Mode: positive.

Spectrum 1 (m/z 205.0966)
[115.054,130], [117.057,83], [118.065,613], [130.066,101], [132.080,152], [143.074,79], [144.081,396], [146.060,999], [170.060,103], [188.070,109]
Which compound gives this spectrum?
Neutral formula C11H12N2O2 ([M+H]+); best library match Tryptophan, SMILES C(N)(Cc1c[nH]c2ccccc12)C(=O)O. Eluted at 169 s.
Annotated peaks: m/z 115.054 C9H7+ (C2H6N2O2 lost); m/z 118.065 C8H8N+ (*c1c[nH]c2ccccc12); m/z 130.066 C9H8N+ indolylmethyl (quinolinium); m/z 132.080 C9H10N+ (*Cc1c[nH]c2ccccc12); m/z 144.081 C10H10N+ (CH3NO2 lost); m/z 146.060 C9H8NO+ (C2H5NO lost); m/z 170.060 C11H8NO+ (H2O + NH3 lost); m/z 188.070 C11H10NO2+ (NH3 lost)

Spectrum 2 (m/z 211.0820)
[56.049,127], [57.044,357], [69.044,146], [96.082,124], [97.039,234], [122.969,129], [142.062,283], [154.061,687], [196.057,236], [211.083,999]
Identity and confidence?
C8H11N4O3+; most likely C8H10N4O3 as [M+H]+. No structure assigned. Confidence 0.99. Eluted at 180 s.
Annotated peaks: m/z 56.049 C3H6N+; m/z 57.044 C2H5N2+; m/z 69.044 C3H5N2+; m/z 97.039 C4H5N2O+; m/z 154.061 C6H8N3O2+ (C2H3NO lost); m/z 211.083 precursor
Ranked candidates for C8H10N4O3 [M+H]+: 0.22 1,3,9-trimethyluric acid, Cn1c(=O)c2[nH]c(=O)n(C)c2n(C)c1=O; 0.12 1,3,7-trimethyluric acid, Cn1c(=O)c2c(nc(O)n2C)n(C)c1=O; 0.07 1,7,9-trimethyl-3H-purine-2,6,8-trione, Cn1c(=O)[nH]c2c(c1=O)n(C)c(=O)n2C; 0.07 1,3,4-trimethyl-9H-purine-2,6,8-trione, CN1C(=O)C2=NC(=O)NC2(C)N(C)C1=O; 0.52 something else

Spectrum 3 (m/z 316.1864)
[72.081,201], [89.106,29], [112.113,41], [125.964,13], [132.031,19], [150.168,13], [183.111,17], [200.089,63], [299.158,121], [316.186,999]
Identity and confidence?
C14H26N3O5+; most likely C14H25N3O5 as [M+H]+. No structure assigned. Likely class: Carboxylic acids and derivatives. Confidence 0.96. Eluted at 158 s.
Annotated peaks: m/z 72.081 C4H10N+; m/z 89.106 C4H13N2+; m/z 112.113 C7H14N+; m/z 183.111 C9H15N2O2+; m/z 299.158 C14H23N2O5+ (NH3 lost); m/z 316.186 precursor
Ranked candidates for C14H25N3O5 [M+H]+: 0.37 CC(C)CC(NC(=O)C1OC1C(=O)O)C(=O)NCCCCN; 0.11 CCC(C)C(NC(=O)C1OC1C(=O)O)C(=O)NCCCCN; 0.52 something else

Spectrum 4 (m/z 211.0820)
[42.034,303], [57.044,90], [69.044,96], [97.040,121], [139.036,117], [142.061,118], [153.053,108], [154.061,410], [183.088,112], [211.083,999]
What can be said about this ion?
C8H11N4O3+; most likely C8H10N4O3 as [M+H]+. No structure assigned. Likely class: Imidazopyrimidines. Confidence 0.97. Eluted at 177 s.
Annotated peaks: m/z 42.034 C2H4N+; m/z 57.044 C2H5N2+; m/z 69.044 C3H5N2+; m/z 97.040 C4H5N2O+; m/z 142.061 C5H8N3O2+ (C3H3NO lost); m/z 154.061 C6H8N3O2+ (C2H3NO lost); m/z 183.088 C7H11N4O2+ (CO lost); m/z 211.083 precursor
Ranked candidates for C8H10N4O3 [M+H]+: 0.18 1,3,9-trimethyluric acid, Cn1c(=O)c2[nH]c(=O)n(C)c2n(C)c1=O; 0.17 1,3,7-trimethyluric acid, Cn1c(=O)c2c(nc(O)n2C)n(C)c1=O; 0.04 1,7,9-trimethyl-3H-purine-2,6,8-trione, Cn1c(=O)[nH]c2c(c1=O)n(C)c(=O)n2C; 0.61 something else

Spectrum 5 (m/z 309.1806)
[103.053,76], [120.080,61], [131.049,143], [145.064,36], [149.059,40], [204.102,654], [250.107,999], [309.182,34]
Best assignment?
C16H25N2O4+; most likely C16H25N2O4 as [M]+. No structure assigned. Confidence 0.96. Eluted at 198 s.
Annotated peaks: m/z 103.053 C8H7+; m/z 120.080 C8H10N+; m/z 131.049 C9H7O+; m/z 204.102 C12H14NO2+; m/z 250.107 C13H16NO4+ (C3H9N lost); m/z 309.182 precursor
Ranked candidates for C16H25N2O4 [M]+: 0.21 C[N+](C)(C)CC(O)CC(=O)NC(Cc1ccccc1)C(=O)O (in silico); 0.79 something else

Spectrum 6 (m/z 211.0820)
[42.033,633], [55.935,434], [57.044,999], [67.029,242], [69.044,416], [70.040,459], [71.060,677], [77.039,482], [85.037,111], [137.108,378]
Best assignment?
C8H11N4O3+; most likely C8H10N4O3 as [M+H]+. No structure assigned. Confidence 0.93. Eluted at 183 s.
Annotated peaks: m/z 42.033 C2H4N+; m/z 57.044 C2H5N2+; m/z 67.029 C3H3N2+; m/z 69.044 C3H5N2+; m/z 71.060 C3H7N2+; m/z 77.039 C6H5+
Ranked candidates for C8H10N4O3 [M+H]+: 0.44 1,3,9-trimethyluric acid, Cn1c(=O)c2[nH]c(=O)n(C)c2n(C)c1=O; 0.14 1,3,7-trimethyluric acid, Cn1c(=O)c2c(nc(O)n2C)n(C)c1=O; 0.42 something else

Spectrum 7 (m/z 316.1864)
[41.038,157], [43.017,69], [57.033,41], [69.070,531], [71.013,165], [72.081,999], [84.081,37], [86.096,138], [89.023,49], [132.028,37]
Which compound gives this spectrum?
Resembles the [M+H]+ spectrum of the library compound (CC(C)CCNC(=O)C(CC(C)C)NC(=O)C1OC1C(=O)O, m/z 315.1914); the precursor differs by +N -CH. So [M+H]+ of C14H25N3O5. The scaffold is a hypothesis. Eluted at 153 s.
Annotated peaks: m/z 41.038 C3H5+; m/z 43.017 C2H3O+; m/z 57.033 C3H5O+; m/z 69.070 C5H9+; m/z 71.013 C3H3O2+; m/z 72.081 C4H10N+; m/z 84.081 C5H10N+; m/z 86.096 C5H12N+; m/z 89.023 C3H5O3+; m/z 132.028 C4H6NO4+

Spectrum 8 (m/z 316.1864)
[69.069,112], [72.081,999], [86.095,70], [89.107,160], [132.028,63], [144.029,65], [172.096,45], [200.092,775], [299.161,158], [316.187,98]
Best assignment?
C14H26N3O5+; most likely C14H25N3O5 as [M+H]+. No structure assigned. Confidence 1.00. Eluted at 151 s.
Annotated peaks: m/z 69.069 C5H9+; m/z 72.081 C4H10N+; m/z 86.095 C5H12N+; m/z 89.107 C4H13N2+; m/z 132.028 C4H6NO4+; m/z 144.029 C5H6NO4+; m/z 172.096 C8H14NO3+; m/z 200.092 C9H14NO4+; m/z 299.161 C14H23N2O5+ (NH3 lost); m/z 316.187 precursor
Ranked candidates for C14H25N3O5 [M+H]+: 0.37 CC(C)CC(NC(=O)C1OC1C(=O)O)C(=O)NCCCCN; 0.11 CCC(C)C(NC(=O)C1OC1C(=O)O)C(=O)NCCCCN; 0.52 something else

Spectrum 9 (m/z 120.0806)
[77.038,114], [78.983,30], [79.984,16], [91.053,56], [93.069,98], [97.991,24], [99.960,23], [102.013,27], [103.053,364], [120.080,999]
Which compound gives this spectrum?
The ion is C8H10N+. Confidence 1.00. Eluted at 139 s.
Annotated peaks: m/z 77.038 C6H5+ (C2H5N lost); m/z 91.053 C7H7+ (CH3N lost); m/z 93.069 C7H9+ (HCN lost); m/z 103.053 C8H7+ (NH3 lost); m/z 120.080 precursor

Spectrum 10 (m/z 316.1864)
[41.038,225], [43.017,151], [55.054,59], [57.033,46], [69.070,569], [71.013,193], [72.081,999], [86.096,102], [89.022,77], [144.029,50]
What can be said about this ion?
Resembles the [M+H]+ spectrum of a known compound (CC(C)CCNC(=O)C(CC(C)C)NC(=O)C1OC1C(=O)O, m/z 315.1914); the precursor differs by +N -CH. Likely C14H25N3O5, observed as [M+H]+. The link is tentative. Eluted at 151 s.
Annotated peaks: m/z 41.038 C3H5+; m/z 43.017 C2H3O+; m/z 57.033 C3H5O+; m/z 69.070 C5H9+; m/z 71.013 C3H3O2+; m/z 72.081 C4H10N+; m/z 86.096 C5H12N+; m/z 89.022 C3H5O3+; m/z 144.029 C5H6NO4+

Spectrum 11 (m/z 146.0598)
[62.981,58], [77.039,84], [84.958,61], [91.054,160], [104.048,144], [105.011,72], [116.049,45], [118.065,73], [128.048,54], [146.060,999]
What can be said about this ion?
The ion is C9H8NO+. Confidence 1.00. Eluted at 184 s.
Annotated peaks: m/z 77.039 C6H5+ (C3H3NO lost); m/z 91.054 C7H7+ (C2HNO lost); m/z 104.048 C7H6N+ (C2H2O lost); m/z 116.049 C8H6N+ (CH2O lost); m/z 118.065 C8H8N+ (CO lost); m/z 128.048 C9H6N+ (H2O lost); m/z 146.060 precursor

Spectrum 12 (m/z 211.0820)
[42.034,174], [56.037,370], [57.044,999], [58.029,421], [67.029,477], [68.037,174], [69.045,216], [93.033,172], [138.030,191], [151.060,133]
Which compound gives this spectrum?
C8H11N4O3+; most likely C8H10N4O3 as [M+H]+. No structure assigned. Confidence 0.91. Eluted at 177 s.
Annotated peaks: m/z 42.034 C2H4N+; m/z 57.044 C2H5N2+; m/z 58.029 C2H4NO+; m/z 67.029 C3H3N2+; m/z 69.045 C3H5N2+; m/z 93.033 C6H5O+; m/z 138.030 C5H4N3O2+ (C3H7NO lost); m/z 151.060 C6H7N4O+ (C2H4O2 lost)
Ranked candidates for C8H10N4O3 [M+H]+: 0.26 1,3,7-trimethyluric acid, Cn1c(=O)c2c(nc(O)n2C)n(C)c1=O; 0.08 8-methoxy-1,3-dimethyl-7H-purine-2,6-dione, COc1nc2c([nH]1)c(=O)n(C)c(=O)n2C; 0.07 1,3,9-trimethyluric acid, Cn1c(=O)c2[nH]c(=O)n(C)c2n(C)c1=O; 0.03 2-methoxy-1,7-dimethyl-9H-purine-6,8-dione, COc1nc2nc(O)n(C)c2c(=O)n1C (in silico); 0.56 something else

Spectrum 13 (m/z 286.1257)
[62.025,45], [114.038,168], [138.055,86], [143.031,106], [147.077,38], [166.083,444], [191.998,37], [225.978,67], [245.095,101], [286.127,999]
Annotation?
C11H21NNaO6+; most likely C11H21NO6 as [M+Na]+. No structure assigned. Likely class: Organooxygen compounds. This ion alone may not settle the call. Confidence 0.92. Eluted at 139 s.
Annotated peaks: m/z 138.055 C7H8NO2+; m/z 143.031 C4H8NaO4+; m/z 147.077 C8H12NaO+; m/z 166.083 C7H13NNaO2+; m/z 286.127 precursor

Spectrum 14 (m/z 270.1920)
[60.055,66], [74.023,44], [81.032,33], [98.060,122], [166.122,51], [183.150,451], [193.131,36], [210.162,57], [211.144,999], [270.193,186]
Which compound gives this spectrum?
C12H24N5O2+; most likely C12H23N5O2 as [M+H]+. No structure assigned. Likely class: Carboxylic acids and derivatives. Confidence 0.96. Eluted at 149 s.
Annotated peaks: m/z 74.023 C2H4NO2+; m/z 98.060 C5H8NO+; m/z 166.122 C10H16NO+; m/z 183.150 C10H19N2O+ (C2H5N3O lost); m/z 211.144 C11H19N2O2+ (CH5N3 lost); m/z 270.193 precursor
Ranked candidates for C12H23N5O2 [M+H]+: 0.44 cyclo(L-Leu-Arg), CC(C)CC1NC(=O)C(CCCNC(=N)N)NC1=O; 0.07 CCC(C)C1NC(=O)C(CCCNC(=N)N)NC1=O (in silico); 0.49 something else

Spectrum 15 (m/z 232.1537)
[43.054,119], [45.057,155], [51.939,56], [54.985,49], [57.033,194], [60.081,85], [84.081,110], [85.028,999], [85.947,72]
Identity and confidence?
The ion is C11H22NO4+. Confidence 1.00. Eluted at 163 s.
Annotated peaks: m/z 43.054 C3H7+; m/z 57.033 C3H5O+; m/z 60.081 C3H10N+; m/z 84.081 C5H10N+; m/z 85.028 C4H5O2+

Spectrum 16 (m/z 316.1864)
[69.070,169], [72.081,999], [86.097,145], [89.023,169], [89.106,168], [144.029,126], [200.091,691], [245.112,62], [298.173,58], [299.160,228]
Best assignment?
C14H26N3O5+; most likely C14H25N3O5 as [M+H]+. No structure assigned. Likely class: Carboxylic acids and derivatives. Confidence 0.97. Eluted at 157 s.
Annotated peaks: m/z 69.070 C5H9+; m/z 72.081 C4H10N+; m/z 86.097 C5H12N+; m/z 89.023 C3H5O3+; m/z 89.106 C4H13N2+; m/z 144.029 C5H6NO4+; m/z 200.091 C9H14NO4+; m/z 245.112 C10H17N2O5+ (C4H9N lost); m/z 299.160 C14H23N2O5+ (NH3 lost)
Ranked candidates for C14H25N3O5 [M+H]+: 0.37 CC(C)CC(NC(=O)C1OC1C(=O)O)C(=O)NCCCCN; 0.11 CCC(C)C(NC(=O)C1OC1C(=O)O)C(=O)NCCCCN; 0.52 something else

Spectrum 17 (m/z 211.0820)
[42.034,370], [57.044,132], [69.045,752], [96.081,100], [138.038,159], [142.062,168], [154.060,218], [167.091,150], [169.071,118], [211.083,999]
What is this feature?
C8H11N4O3+; most likely C8H10N4O3 as [M+H]+. No structure assigned. Confidence 0.92. Eluted at 183 s.
Annotated peaks: m/z 42.034 C2H4N+; m/z 57.044 C2H5N2+; m/z 69.045 C3H5N2+; m/z 96.081 C6H10N+; m/z 154.060 C6H8N3O2+ (C2H3NO lost); m/z 167.091 C7H11N4O+ (CO2 lost); m/z 169.071 C6H9N4O2+ (C2H2O lost); m/z 211.083 precursor
Ranked candidates for C8H10N4O3 [M+H]+: 0.39 1,3,7-trimethyluric acid, Cn1c(=O)c2c(nc(O)n2C)n(C)c1=O; 0.22 1,3,9-trimethyluric acid, Cn1c(=O)c2[nH]c(=O)n(C)c2n(C)c1=O; 0.11 1,7,9-trimethyl-3H-purine-2,6,8-trione, Cn1c(=O)[nH]c2c(c1=O)n(C)c(=O)n2C; 0.28 something else

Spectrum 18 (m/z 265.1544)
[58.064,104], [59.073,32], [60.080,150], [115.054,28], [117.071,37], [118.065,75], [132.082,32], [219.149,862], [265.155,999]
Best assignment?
Tentative composition C14H21N2O3+. Confidence 0.89. Eluted at 200 s.
Annotated peaks: m/z 58.064 C3H8N+; m/z 60.080 C3H10N+; m/z 118.065 C8H8N+; m/z 219.149 C13H19N2O+ (CH2O2 lost); m/z 265.155 precursor
Ranked candidates for C14H21N2O3 [M]+: 0.22 C[N+](C)(C)CC(=O)NC(Cc1ccccc1)C(=O)O (in silico); 0.78 something else

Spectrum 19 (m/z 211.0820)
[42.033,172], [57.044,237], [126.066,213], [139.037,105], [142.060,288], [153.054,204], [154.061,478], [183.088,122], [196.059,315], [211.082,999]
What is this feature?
C8H11N4O3+; most likely C8H10N4O3 as [M+H]+. No structure assigned. Likely class: Imidazopyrimidines. Confidence 0.98. Eluted at 177 s.
Annotated peaks: m/z 42.033 C2H4N+; m/z 57.044 C2H5N2+; m/z 126.066 C5H8N3O+ (C3H3NO2 lost); m/z 142.060 C5H8N3O2+ (C3H3NO lost); m/z 154.061 C6H8N3O2+ (C2H3NO lost); m/z 183.088 C7H11N4O2+ (CO lost); m/z 211.082 precursor
Ranked candidates for C8H10N4O3 [M+H]+: 0.18 1,3,9-trimethyluric acid, Cn1c(=O)c2[nH]c(=O)n(C)c2n(C)c1=O; 0.17 1,3,7-trimethyluric acid, Cn1c(=O)c2c(nc(O)n2C)n(C)c1=O; 0.04 1,7,9-trimethyl-3H-purine-2,6,8-trione, Cn1c(=O)[nH]c2c(c1=O)n(C)c(=O)n2C; 0.61 something else

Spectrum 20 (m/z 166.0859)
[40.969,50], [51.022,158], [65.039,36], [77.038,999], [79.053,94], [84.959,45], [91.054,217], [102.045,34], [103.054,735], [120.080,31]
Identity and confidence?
The ion is C9H12NO2+. Confidence 0.92. Eluted at 142 s.
Annotated peaks: m/z 51.022 C4H3+; m/z 77.038 C6H5+ (C3H7NO2 lost); m/z 79.053 C6H7+ (C3H5NO2 lost); m/z 91.054 C7H7+ (C2H5NO2 lost); m/z 103.054 C8H7+ (CH5NO2 lost)

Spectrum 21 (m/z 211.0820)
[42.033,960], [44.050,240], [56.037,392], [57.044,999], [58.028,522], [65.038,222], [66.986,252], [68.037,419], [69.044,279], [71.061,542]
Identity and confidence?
C8H11N4O3+; most likely C8H10N4O3 as [M+H]+. No structure assigned. Likely class: Imidazopyrimidines. Confidence 0.91. Eluted at 180 s.
Annotated peaks: m/z 42.033 C2H4N+; m/z 44.050 C2H6N+; m/z 57.044 C2H5N2+; m/z 58.028 C2H4NO+; m/z 65.038 C5H5+; m/z 69.044 C3H5N2+; m/z 71.061 C3H7N2+
Ranked candidates for C8H10N4O3 [M+H]+: 0.26 1,3,7-trimethyluric acid, Cn1c(=O)c2c(nc(O)n2C)n(C)c1=O; 0.08 8-methoxy-1,3-dimethyl-7H-purine-2,6-dione, COc1nc2c([nH]1)c(=O)n(C)c(=O)n2C; 0.07 1,3,9-trimethyluric acid, Cn1c(=O)c2[nH]c(=O)n(C)c2n(C)c1=O; 0.03 2-methoxy-1,7-dimethyl-9H-purine-6,8-dione, COc1nc2nc(O)n(C)c2c(=O)n1C (in silico); 0.56 something else

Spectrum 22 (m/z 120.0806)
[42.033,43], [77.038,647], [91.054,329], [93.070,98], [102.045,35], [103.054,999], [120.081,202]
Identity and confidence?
The ion is C8H10N+. Confidence 1.00. Eluted at 137 s.
Annotated peaks: m/z 42.033 C2H4N+ (C6H6 lost); m/z 77.038 C6H5+ (C2H5N lost); m/z 91.054 C7H7+ (CH3N lost); m/z 93.070 C7H9+ (HCN lost); m/z 103.054 C8H7+ (NH3 lost); m/z 120.081 precursor

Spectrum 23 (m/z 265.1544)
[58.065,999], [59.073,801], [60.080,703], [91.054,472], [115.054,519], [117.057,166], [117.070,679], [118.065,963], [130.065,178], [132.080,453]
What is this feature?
The ion is C14H21N2O3+. Confidence 0.95. Eluted at 201 s.
Annotated peaks: m/z 58.065 C3H8N+; m/z 60.080 C3H10N+; m/z 91.054 C7H7+; m/z 115.054 C9H7+; m/z 117.070 C9H9+; m/z 118.065 C8H8N+; m/z 130.065 C9H8N+; m/z 132.080 C9H10N+
Ranked candidates for C14H21N2O3 [M]+: 0.22 C[N+](C)(C)CC(=O)NC(Cc1ccccc1)C(=O)O (in silico); 0.78 something else

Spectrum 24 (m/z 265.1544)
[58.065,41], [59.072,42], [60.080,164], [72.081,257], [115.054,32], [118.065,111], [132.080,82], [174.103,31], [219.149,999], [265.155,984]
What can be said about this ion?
Tentative composition C14H21N2O3+. Likely class: Carboxylic acids and derivatives. Confidence 0.89. Eluted at 203 s.
Annotated peaks: m/z 58.065 C3H8N+; m/z 60.080 C3H10N+; m/z 72.081 C4H10N+; m/z 118.065 C8H8N+; m/z 132.080 C9H10N+; m/z 219.149 C13H19N2O+ (CH2O2 lost); m/z 265.155 precursor
Ranked candidates for C14H21N2O3 [M]+: 0.22 C[N+](C)(C)CC(=O)NC(Cc1ccccc1)C(=O)O (in silico); 0.78 something else

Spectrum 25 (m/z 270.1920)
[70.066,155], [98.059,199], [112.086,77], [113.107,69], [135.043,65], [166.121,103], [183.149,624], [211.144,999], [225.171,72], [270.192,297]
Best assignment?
C12H24N5O2+; most likely C12H23N5O2 as [M+H]+. No structure assigned. Confidence 0.96. Eluted at 148 s.
Annotated peaks: m/z 70.066 C4H8N+; m/z 98.059 C5H8NO+; m/z 112.086 C5H10N3+; m/z 113.107 C6H13N2+; m/z 135.043 C8H7O2+; m/z 166.121 C10H16NO+; m/z 183.149 C10H19N2O+ (C2H5N3O lost); m/z 211.144 C11H19N2O2+ (CH5N3 lost); m/z 225.171 C11H21N4O+ (CH3NO lost); m/z 270.192 precursor
Ranked candidates for C12H23N5O2 [M+H]+: 0.44 cyclo(L-Leu-Arg), CC(C)CC1NC(=O)C(CCCNC(=N)N)NC1=O; 0.07 CCC(C)C1NC(=O)C(CCCNC(=N)N)NC1=O (in silico); 0.49 something else

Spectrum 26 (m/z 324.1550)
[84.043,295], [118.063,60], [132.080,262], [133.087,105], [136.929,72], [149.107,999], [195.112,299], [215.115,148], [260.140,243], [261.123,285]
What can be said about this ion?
C15H22N3O5+; most likely C15H21N3O5 as [M+H]+. No structure assigned. Confidence 0.97. Eluted at 193 s.
Annotated peaks: m/z 84.043 C4H6NO+; m/z 132.080 C9H10N+; m/z 133.087 C6H13O3+; m/z 149.107 C9H13N2+; m/z 195.112 C10H15N2O2+; m/z 260.140 C14H18N3O2+ (CH2O2 + H2O lost); m/z 261.123 C14H17N2O3+ (CH5NO2 lost)

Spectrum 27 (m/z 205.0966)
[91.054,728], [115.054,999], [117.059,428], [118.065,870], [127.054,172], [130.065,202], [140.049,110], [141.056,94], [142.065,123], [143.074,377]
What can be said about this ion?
Neutral formula C11H12N2O2 ([M+H]+); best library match Tryptophan, SMILES C(c1c[nH]c2ccccc12)C(N)C(=O)O. (Organoheterocyclic compounds / Indoles and derivatives). Eluted at 169 s.
Annotated peaks: m/z 91.054 C7H7+; m/z 115.054 C9H7+ (C2H6N2O2 lost); m/z 118.065 C8H8N+ (*c1c[nH]c2ccccc12); m/z 127.054 C10H7+ (CH6N2O2 lost); m/z 130.065 C9H8N+ indolylmethyl (quinolinium); m/z 140.049 C10H6N+ (CH7NO2 lost); m/z 142.065 C10H8N+ (CH5NO2 lost)

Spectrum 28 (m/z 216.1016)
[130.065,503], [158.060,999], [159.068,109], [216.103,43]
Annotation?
C13H14NO2+; most likely C13H13NO2 as [M+H]+. No structure assigned. Confidence 0.98. Eluted at 168 s.
Annotated peaks: m/z 130.065 C9H8N+ (C4H6O2 lost); m/z 158.060 C10H8NO+ (C3H6O lost); m/z 216.103 precursor

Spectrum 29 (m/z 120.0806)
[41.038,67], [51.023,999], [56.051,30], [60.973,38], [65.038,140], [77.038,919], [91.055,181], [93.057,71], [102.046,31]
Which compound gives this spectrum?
The ion is C8H10N+. Likely class: Benzene and substituted derivatives. Confidence 1.00. Eluted at 138 s.
Annotated peaks: m/z 41.038 C3H5+ (C5H5N lost); m/z 51.023 C4H3+ (C4H7N lost); m/z 65.038 C5H5+ (C3H5N lost); m/z 77.038 C6H5+ (C2H5N lost); m/z 91.055 C7H7+ (CH3N lost)

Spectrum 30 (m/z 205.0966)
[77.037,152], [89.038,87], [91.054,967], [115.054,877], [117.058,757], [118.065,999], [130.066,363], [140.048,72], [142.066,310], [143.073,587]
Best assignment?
The ion is C11H13N2O2+. Confidence 1.00. Eluted at 169 s.
Annotated peaks: m/z 77.037 C6H5+; m/z 89.038 C7H5+; m/z 91.054 C7H7+; m/z 115.054 C9H7+ (C2H6N2O2 lost); m/z 118.065 C8H8N+ (C3H5NO2 lost); m/z 130.066 C9H8N+ (C2H5NO2 lost); m/z 140.048 C10H6N+ (CH7NO2 lost); m/z 142.066 C10H8N+ (CH5NO2 lost)

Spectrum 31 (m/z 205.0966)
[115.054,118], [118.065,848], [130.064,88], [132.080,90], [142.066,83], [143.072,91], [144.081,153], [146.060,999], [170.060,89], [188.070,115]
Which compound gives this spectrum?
C11H12N2O2, seen as [M+H]+. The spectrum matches Tryptophan, NC(Cc1c[nH]c2ccccc12)C(=O)O (MSI level 2). No standard was run, so an isomer is possible. Eluted at 167 s.
Annotated peaks: m/z 115.054 C9H7+ (C2H6N2O2 lost); m/z 118.065 C8H8N+ (*c1c[nH]c2ccccc12); m/z 130.064 C9H8N+ indolylmethyl (quinolinium); m/z 132.080 C9H10N+ (*Cc1c[nH]c2ccccc12); m/z 142.066 C10H8N+ (CH5NO2 lost); m/z 144.081 C10H10N+ (CH3NO2 lost); m/z 146.060 C9H8NO+ (C2H5NO lost); m/z 170.060 C11H8NO+ (H2O + NH3 lost); m/z 188.070 C11H10NO2+ (NH3 lost)

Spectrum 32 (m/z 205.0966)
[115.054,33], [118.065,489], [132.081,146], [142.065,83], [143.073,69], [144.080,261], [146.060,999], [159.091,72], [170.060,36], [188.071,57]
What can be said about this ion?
[M+H]+, C11H12N2O2, NC(Cc1c[nH]c2ccccc12)C(=O)O, Tryptophan [level 2]. (Organoheterocyclic compounds / Indoles and derivatives). Eluted at 169 s.
Annotated peaks: m/z 115.054 C9H7+ (C2H6N2O2 lost); m/z 118.065 C8H8N+ (*c1c[nH]c2ccccc12); m/z 132.081 C9H10N+ (*Cc1c[nH]c2ccccc12); m/z 142.065 C10H8N+ (CH5NO2 lost); m/z 144.080 C10H10N+ (CH3NO2 lost); m/z 146.060 C9H8NO+ (C2H5NO lost); m/z 159.091 C10H11N2+ tryptophan immonium; m/z 170.060 C11H8NO+ (H2O + NH3 lost); m/z 188.071 C11H10NO2+ (NH3 lost)

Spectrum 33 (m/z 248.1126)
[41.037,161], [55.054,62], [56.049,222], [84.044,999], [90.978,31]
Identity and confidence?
C10H18NO6+; most likely C10H17NO6 as [M+H]+. No structure assigned. Likely class: Carboxylic acids and derivatives. Confidence 0.97. Eluted at 147 s.
Annotated peaks: m/z 41.037 C3H5+; m/z 55.054 C4H7+; m/z 56.049 C3H6N+; m/z 84.044 C4H6NO+
Ranked candidates for C10H17NO6 [M+H]+: 0.18 2-[(2-methylpropan-2-yl)oxycarbonylamino]pentanedioic acid, CC(C)(C)OC(=O)NC(CCC(=O)O)C(=O)O; 0.82 something else

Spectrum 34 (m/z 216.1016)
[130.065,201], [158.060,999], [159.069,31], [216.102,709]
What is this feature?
C13H14NO2+; most likely C13H13NO2 as [M+H]+. No structure assigned. Confidence 0.98. Eluted at 166 s.
Annotated peaks: m/z 130.065 C9H8N+ (C4H6O2 lost); m/z 158.060 C10H8NO+ (C3H6O lost); m/z 216.102 precursor

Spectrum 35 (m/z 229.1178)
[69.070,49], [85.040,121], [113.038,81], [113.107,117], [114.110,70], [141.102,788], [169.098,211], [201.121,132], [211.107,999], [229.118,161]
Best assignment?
C10H17N2O4+; most likely C10H16N2O4 as [M+H]+. No structure assigned. Likely class: Carboxylic acids and derivatives. Confidence 0.98. Eluted at 185 s.
Annotated peaks: m/z 69.070 C5H9+; m/z 85.040 C3H5N2O+; m/z 113.038 C9H5+; m/z 113.107 C6H13N2+; m/z 141.102 C7H13N2O+ (C3H4O3 lost); m/z 169.098 C8H13N2O2+ (C2H4O2 lost); m/z 201.121 C9H17N2O3+ (CO lost); m/z 211.107 C10H15N2O3+ (H2O lost); m/z 229.118 precursor
Ranked candidates for C10H16N2O4 [M+H]+: 0.21 CC(C)CC1NC(=O)C(CC(=O)O)NC1=O; 0.04 2-(5-butan-2-yl-3,6-dioxopiperazin-2-yl)acetic acid, CCC(C)C1NC(=O)C(CC(=O)O)NC1=O (in silico); 0.75 something else

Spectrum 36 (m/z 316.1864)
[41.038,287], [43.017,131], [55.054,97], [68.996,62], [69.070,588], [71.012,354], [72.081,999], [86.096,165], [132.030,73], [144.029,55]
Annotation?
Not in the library, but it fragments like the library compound (CC(C)CCNC(=O)C(CC(C)C)NC(=O)C1OC1C(=O)O) offset by +0.9952 = +N -CH. That gives C14H25N3O5 ([M+H]+). Treat the relationship as a lead only. Eluted at 155 s.
Annotated peaks: m/z 41.038 C3H5+; m/z 43.017 C2H3O+; m/z 68.996 C3HO2+; m/z 69.070 C5H9+; m/z 71.012 C3H3O2+; m/z 72.081 C4H10N+; m/z 86.096 C5H12N+; m/z 132.030 C4H6NO4+; m/z 144.029 C5H6NO4+

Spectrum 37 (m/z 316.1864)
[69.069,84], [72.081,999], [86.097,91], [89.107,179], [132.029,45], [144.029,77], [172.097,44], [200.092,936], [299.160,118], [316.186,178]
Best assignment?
C14H26N3O5+; most likely C14H25N3O5 as [M+H]+. No structure assigned. Likely class: Carboxylic acids and derivatives. Confidence 1.00. Eluted at 153 s.
Annotated peaks: m/z 69.069 C5H9+; m/z 72.081 C4H10N+; m/z 86.097 C5H12N+; m/z 89.107 C4H13N2+; m/z 132.029 C4H6NO4+; m/z 144.029 C5H6NO4+; m/z 172.097 C8H14NO3+; m/z 200.092 C9H14NO4+; m/z 299.160 C14H23N2O5+ (NH3 lost); m/z 316.186 precursor
Ranked candidates for C14H25N3O5 [M+H]+: 0.37 CC(C)CC(NC(=O)C1OC1C(=O)O)C(=O)NCCCCN; 0.11 CCC(C)C(NC(=O)C1OC1C(=O)O)C(=O)NCCCCN; 0.52 something else

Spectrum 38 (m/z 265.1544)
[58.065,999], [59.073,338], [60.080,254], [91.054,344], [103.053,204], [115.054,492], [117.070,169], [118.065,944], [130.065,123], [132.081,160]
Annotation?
The ion is C14H21N2O3+. Confidence 0.95. Eluted at 203 s.
Annotated peaks: m/z 58.065 C3H8N+; m/z 60.080 C3H10N+; m/z 91.054 C7H7+; m/z 103.053 C8H7+; m/z 115.054 C9H7+; m/z 117.070 C9H9+; m/z 118.065 C8H8N+; m/z 130.065 C9H8N+; m/z 132.081 C9H10N+
Ranked candidates for C14H21N2O3 [M]+: 0.22 C[N+](C)(C)CC(=O)NC(Cc1ccccc1)C(=O)O (in silico); 0.78 something else

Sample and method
Species: Aspergillus section Flavi
Instrument: Agilent Quadrupole Time-of-Flight LC/MS
Extract: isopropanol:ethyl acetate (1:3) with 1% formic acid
Time: 7 days
Medium: Czapek yeast agar (CYA)
Material: agar culture plugs
Dataset: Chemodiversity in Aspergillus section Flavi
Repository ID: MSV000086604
